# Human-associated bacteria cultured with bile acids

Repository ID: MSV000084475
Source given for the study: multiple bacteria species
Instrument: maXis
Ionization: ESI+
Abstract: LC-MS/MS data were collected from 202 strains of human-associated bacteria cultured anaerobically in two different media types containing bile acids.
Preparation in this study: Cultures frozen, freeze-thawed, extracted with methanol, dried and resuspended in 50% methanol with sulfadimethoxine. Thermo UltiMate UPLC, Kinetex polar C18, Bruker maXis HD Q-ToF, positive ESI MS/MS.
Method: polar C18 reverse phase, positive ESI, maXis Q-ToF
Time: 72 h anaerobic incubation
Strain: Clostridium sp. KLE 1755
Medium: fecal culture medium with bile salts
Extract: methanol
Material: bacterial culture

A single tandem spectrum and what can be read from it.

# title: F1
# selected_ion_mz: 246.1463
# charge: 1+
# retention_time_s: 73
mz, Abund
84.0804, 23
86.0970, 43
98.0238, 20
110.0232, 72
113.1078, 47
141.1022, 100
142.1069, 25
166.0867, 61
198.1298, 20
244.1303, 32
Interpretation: C10H20N3O4+; most likely C10H19N3O4 as [M+H]+. No structure assigned. Confidence 0.94.
Possible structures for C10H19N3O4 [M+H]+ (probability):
- 41% Asn-Leu, CC(C)CC(NC(=O)C(N)CC(N)=O)C(=O)O
- 3% Asparaginyl-Isoleucine, CCC(C)C(NC(=O)C(N)CC(N)=O)C(=O)O
- 56% not listed
Annotated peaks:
- 166.0867 C9H12NO2+
- 141.1022 C7H13N2O+
- 113.1078 C6H13N2+
- 110.0232 C5H4NO2+
- 98.0238 C4H4NO2+
- 86.0970 C5H12N+
- 84.0804 C5H10N+
